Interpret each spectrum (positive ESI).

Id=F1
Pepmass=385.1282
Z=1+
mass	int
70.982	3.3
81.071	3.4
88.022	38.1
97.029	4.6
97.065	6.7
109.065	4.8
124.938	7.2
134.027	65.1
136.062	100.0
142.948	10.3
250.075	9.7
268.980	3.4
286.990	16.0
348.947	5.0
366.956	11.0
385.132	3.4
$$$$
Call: [M+H]+ of C14H20N6O5S. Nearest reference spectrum S-adenosylhomocysteine, n1cnc(N)c2ncn(C3OC(CSCCC(N)C(=O)O)C(O)C3O)c12; the fit is partial, so an isomer is as likely. RT 27 s.
Annotated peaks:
88.022 C3H6NS+
97.029 C5H5O2+
134.027 C4H8NO2S+
250.075 C9H16NO5S+
385.132 precursor

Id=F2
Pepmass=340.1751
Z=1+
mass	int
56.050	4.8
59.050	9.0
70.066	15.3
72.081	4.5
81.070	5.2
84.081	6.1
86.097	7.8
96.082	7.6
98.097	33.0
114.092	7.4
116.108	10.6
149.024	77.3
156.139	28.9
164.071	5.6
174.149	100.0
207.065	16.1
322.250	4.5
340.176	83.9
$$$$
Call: Ion C17H26NO6+, likely [M+H]+ of C17H25NO6; structure open. (p = 0.82). RT 135 s.
Possible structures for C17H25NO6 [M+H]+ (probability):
CC(O)CN(CC(C)O)CC(C)OC(=O)c1ccccc1C(=O)O (in silico), p=0.11
other, p=0.89
Annotated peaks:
56.050 C3H6N+
59.050 C3H7O+
70.066 C4H8N+
72.081 C4H10N+
81.070 C6H9+
84.081 C5H10N+
86.097 C5H12N+
96.082 C6H10N+
98.097 C6H12N+
114.092 C6H12NO+
116.108 C6H14NO+
149.024 C8H5O3+
156.139 C9H18NO+
164.071 C9H10NO2+
174.149 C9H20NO2+
207.065 C11H11O4+
340.176 precursor

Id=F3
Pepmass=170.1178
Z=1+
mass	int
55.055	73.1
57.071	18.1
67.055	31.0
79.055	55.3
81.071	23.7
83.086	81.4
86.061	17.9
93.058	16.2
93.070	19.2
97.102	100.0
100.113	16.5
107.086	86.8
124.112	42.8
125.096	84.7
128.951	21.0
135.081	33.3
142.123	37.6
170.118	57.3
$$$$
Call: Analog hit: Azelaic acid | O=C(O)CCCCCCCC(=O)O | [M+H-H2O]+ | delta -0.9840 | +HN -O. 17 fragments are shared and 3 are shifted. That gives C9H16NO2+. Treat the relationship as a lead only. RT 138 s.
Annotated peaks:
55.055 C4H7+
67.055 C5H7+
79.055 C6H7+ (C3H9NO2 lost)
81.071 C6H9+ (C3H7NO2 lost)
83.086 C6H11+ (C3H5NO2 lost)
86.061 C4H8NO+ (C5H8O lost)
93.070 C7H9+ (C2H7NO2 lost)
97.102 C7H13+ (C2H3NO2 lost)
100.113 C6H14N+ (C3H2O2 lost)
107.086 C8H11+ (CH5NO2 lost)
124.112 C8H14N+ (CH2O2 lost)
125.096 C8H13O+ (CH3NO lost)
135.081 C9H11O+ (H2O + NH3 lost)
170.118 precursor

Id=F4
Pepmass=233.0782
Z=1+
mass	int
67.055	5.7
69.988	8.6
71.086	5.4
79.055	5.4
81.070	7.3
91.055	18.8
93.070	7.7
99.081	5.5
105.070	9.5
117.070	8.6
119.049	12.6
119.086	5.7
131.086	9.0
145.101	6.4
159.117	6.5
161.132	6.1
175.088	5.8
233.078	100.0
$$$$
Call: Ion C11H14NaO4+, likely [M+Na]+ of C11H14O4; structure open. This ion alone may not settle the call. (p = 0.92). RT 151 s.
Annotated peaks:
67.055 C5H7+
71.086 C5H11+
79.055 C6H7+
81.070 C6H9+
91.055 C7H7+
93.070 C7H9+
99.081 C6H11O+
105.070 C8H9+
117.070 C9H9+
119.049 C8H7O+
119.086 C9H11+
131.086 C10H11+
233.078 precursor

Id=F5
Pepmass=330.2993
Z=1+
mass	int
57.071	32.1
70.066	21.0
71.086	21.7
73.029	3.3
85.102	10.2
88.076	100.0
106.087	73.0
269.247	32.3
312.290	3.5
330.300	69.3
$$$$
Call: Ion formula C19H40NO3+; adduct and structure open. (p = 1.00). RT 182 s.
Annotated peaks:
57.071 C4H9+
70.066 C4H8N+
71.086 C5H11+
85.102 C6H13+
88.076 C4H10NO+
106.087 C4H12NO2+
330.300 precursor

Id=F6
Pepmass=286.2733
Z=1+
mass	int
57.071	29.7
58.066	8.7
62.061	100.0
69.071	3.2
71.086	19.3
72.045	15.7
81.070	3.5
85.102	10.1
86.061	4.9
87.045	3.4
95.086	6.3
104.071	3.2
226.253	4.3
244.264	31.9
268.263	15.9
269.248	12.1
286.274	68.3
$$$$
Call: Lipid: NAE 15:0 (C17H35NO2, [M+H]+). The spectrum gives chain length, not branching or attachment site. RT 186 s.
Annotated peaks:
57.071 C4H9+
58.066 C3H8N+
62.061 C2H8NO+
71.086 C5H11+
72.045 C3H6NO+
85.102 C6H13+
86.061 C4H8NO+
95.086 C7H11+
226.253 C15H32N+ (C2H4O2 lost)
244.264 C15H34NO+ (C2H2O lost)
269.248 C17H33O2+ (NH3 lost)
286.274 precursor

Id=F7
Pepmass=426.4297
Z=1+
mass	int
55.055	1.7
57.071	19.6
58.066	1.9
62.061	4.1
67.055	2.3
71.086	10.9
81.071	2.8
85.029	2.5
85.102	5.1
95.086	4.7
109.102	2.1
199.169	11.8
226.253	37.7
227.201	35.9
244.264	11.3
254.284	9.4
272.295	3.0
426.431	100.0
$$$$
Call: Ion formula C27H56NO2+; adduct and structure open. Likely class: Fatty Acyls. (p = 0.99). RT 198 s.
Annotated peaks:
55.055 C4H7+
57.071 C4H9+
58.066 C3H8N+
62.061 C2H8NO+
67.055 C5H7+
71.086 C5H11+
81.071 C6H9+
85.029 C4H5O2+
85.102 C6H13+
95.086 C7H11+
109.102 C8H13+
199.169 C12H23O2+
226.253 C15H32N+
227.201 C14H27O2+
244.264 C15H34NO+
272.295 C17H38NO+
426.431 precursor

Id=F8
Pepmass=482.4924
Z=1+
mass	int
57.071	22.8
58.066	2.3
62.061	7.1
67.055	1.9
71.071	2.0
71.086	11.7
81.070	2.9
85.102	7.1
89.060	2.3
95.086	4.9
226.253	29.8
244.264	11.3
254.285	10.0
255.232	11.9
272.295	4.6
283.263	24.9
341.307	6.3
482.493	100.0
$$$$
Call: Ion formula C31H64NO2+; adduct and structure open. (p = 0.98). RT 221 s.
Annotated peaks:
57.071 C4H9+
58.066 C3H8N+
62.061 C2H8NO+
67.055 C5H7+
71.086 C5H11+
81.070 C6H9+
85.102 C6H13+
95.086 C7H11+
226.253 C15H32N+
244.264 C15H34NO+
254.285 C17H36N+
272.295 C17H38NO+
283.263 C18H35O2+
482.493 precursor

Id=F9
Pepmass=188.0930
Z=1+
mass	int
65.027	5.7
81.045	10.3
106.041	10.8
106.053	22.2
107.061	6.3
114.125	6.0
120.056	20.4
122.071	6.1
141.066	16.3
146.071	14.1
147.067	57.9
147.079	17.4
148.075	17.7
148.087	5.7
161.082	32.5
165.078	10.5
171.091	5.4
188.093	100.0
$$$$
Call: Ion formula C9H10N5+; adduct and structure open. (p = 0.98). RT 307 s.
Annotated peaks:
81.045 C4H5N2+
106.041 C5H4N3+ (C4H6N2 lost)
106.053 C6H6N2+•
107.061 C6H7N2+ (C3H3N3 lost)
120.056 C6H6N3+ (C3H4N2 lost)
122.071 C6H8N3+ (C3H2N2 lost)
146.071 C8H8N3+ (CH2N2 lost)
147.067 C7H7N4+ (C2H3N lost)
147.079 C8H9N3+•
148.075 C7H8N4+•
148.087 C8H10N3+ (CN2 lost)
161.082 C8H9N4+ (HCN lost)
188.093 precursor

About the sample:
Organism: Mus musculus
Mass spectrometer: Q Exactive Plus
Extract: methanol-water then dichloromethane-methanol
Latitude and longitude as deposited: 35.19 N, 97.44 W
Method: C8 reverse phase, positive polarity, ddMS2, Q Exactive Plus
Health: healthy
Treatment: uninfected control
Material: lung tissue
Study: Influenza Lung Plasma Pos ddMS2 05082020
